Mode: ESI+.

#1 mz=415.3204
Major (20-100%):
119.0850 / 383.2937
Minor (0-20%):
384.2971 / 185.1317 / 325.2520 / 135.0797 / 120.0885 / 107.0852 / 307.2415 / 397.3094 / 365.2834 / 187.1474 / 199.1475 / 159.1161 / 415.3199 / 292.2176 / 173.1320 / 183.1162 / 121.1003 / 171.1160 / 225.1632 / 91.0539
Ion formula C27H43O3+; adduct and structure open. Confidence 1.00. Eluted at 517 s.
Fragment ions: 415.3199 C27H43O3+ (precursor) | 397.3094 C27H41O2+ (H2O lost) | 383.2937 C26H39O2+ (CH4O lost) | 365.2834 C26H37O+ (CH6O2 lost) | 325.2520 C23H33O+ (C4H10O2 lost) | 199.1475 C15H19+ | 187.1474 C14H19+ | 185.1317 C14H17+ | 183.1162 C14H15+ | 173.1320 C13H17+ | 159.1161 C12H15+ | 135.0797 C9H11O+ | 119.0850 C9H11+ | 107.0852 C8H11+

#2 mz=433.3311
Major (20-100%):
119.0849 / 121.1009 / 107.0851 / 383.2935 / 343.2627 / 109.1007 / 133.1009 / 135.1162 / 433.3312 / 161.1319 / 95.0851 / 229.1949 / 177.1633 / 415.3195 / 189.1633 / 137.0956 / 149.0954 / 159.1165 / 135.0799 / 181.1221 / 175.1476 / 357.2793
Ion formula C27H45O4+; adduct and structure open. Confidence 1.00. Eluted at 521 s.
Fragment ions: 433.3312 C27H45O4+ (precursor) | 415.3195 C27H43O3+ (H2O lost) | 383.2935 C26H39O2+ (CH6O2 lost) | 357.2793 C24H37O2+ (C3H8O2 lost) | 343.2627 C23H35O2+ (C4H10O2 lost) | 229.1949 C17H25+ | 189.1633 C14H21+ | 181.1221 C11H17O2+ | 177.1633 C13H21+ | 175.1476 C13H19+ | 161.1319 C12H17+ | 159.1165 C12H15+ | 149.0954 C10H13O+ | 137.0956 C9H13O+ | 135.1162 C10H15+ | 135.0799 C9H11O+ | 133.1009 C10H13+ | 121.1009 C9H13+ | 119.0849 C9H11+ | 109.1007 C8H13+ | 107.0851 C8H11+ | 95.0851 C7H11+

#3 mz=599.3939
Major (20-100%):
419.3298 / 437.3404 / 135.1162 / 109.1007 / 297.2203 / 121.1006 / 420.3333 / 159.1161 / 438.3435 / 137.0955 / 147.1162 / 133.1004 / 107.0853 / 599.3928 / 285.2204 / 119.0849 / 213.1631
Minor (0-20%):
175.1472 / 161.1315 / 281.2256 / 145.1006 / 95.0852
Ion formula C36H55O7+; adduct and structure open. Confidence 0.98. Eluted at 514 s.
Fragment ions: 599.3928 C36H55O7+ (precursor) | 437.3404 C30H45O2+ | 419.3298 C30H43O+ | 297.2203 C21H29O+ | 285.2204 C20H29O+ | 281.2256 C21H29+ | 213.1631 C16H21+ | 175.1472 C13H19+ | 161.1315 C12H17+ | 159.1161 C12H15+ | 147.1162 C11H15+ | 145.1006 C11H13+ | 137.0955 C9H13O+ | 135.1162 C10H15+ | 133.1004 C10H13+ | 121.1006 C9H13+ | 119.0849 C9H11+ | 109.1007 C8H13+ | 107.0853 C8H11+ | 95.0852 C7H11+

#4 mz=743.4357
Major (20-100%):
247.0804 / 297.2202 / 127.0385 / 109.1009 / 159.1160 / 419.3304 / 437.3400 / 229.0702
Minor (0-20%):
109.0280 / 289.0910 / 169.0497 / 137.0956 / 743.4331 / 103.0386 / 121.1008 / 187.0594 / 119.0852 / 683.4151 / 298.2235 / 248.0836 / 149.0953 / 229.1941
Ion formula C42H63O11+; adduct and structure open. Confidence 0.93. Eluted at 520 s.
Fragment ions: 743.4331 C42H63O11+ (precursor) | 683.4151 C40H59O9+ (C2H4O2 lost) | 437.3400 C30H45O2+ | 419.3304 C30H43O+ | 297.2202 C21H29O+ | 289.0910 C12H17O8+ | 247.0804 C10H15O7+ | 229.1941 C17H25+ | 229.0702 C10H13O6+ | 187.0594 C8H11O5+ | 169.0497 C8H9O4+ | 159.1160 C12H15+ | 149.0953 C10H13O+ | 137.0956 C9H13O+ | 127.0385 C6H7O3+ | 121.1008 C9H13+ | 119.0852 C9H11+ | 109.1009 C8H13+ | 109.0280 C6H5O2+ | 103.0386 C4H7O3+

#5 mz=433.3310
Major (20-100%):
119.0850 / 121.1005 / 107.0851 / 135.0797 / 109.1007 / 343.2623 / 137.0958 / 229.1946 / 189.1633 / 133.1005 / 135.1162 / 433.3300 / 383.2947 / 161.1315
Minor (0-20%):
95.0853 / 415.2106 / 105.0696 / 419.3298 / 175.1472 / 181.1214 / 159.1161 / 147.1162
Tentative composition C27H45O4+. Confidence 0.86. Eluted at 518 s.
Fragment ions: 433.3300 C27H45O4+ (precursor) | 383.2947 C26H39O2+ (CH6O2 lost) | 343.2623 C23H35O2+ (C4H10O2 lost) | 229.1946 C17H25+ | 189.1633 C14H21+ | 181.1214 C11H17O2+ | 175.1472 C13H19+ | 161.1315 C12H17+ | 159.1161 C12H15+ | 147.1162 C11H15+ | 137.0958 C9H13O+ | 135.1162 C10H15+ | 135.0797 C9H11O+ | 133.1005 C10H13+ | 121.1005 C9H13+ | 119.0850 C9H11+ | 109.1007 C8H13+ | 107.0851 C8H11+ | 105.0696 C8H9+ | 95.0853 C7H11+

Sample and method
Organism: Melophlus (sponge)
Setting: Guam
Material: frozen sponge tissue
Extract: dichloromethane-methanol (1:1)
Method: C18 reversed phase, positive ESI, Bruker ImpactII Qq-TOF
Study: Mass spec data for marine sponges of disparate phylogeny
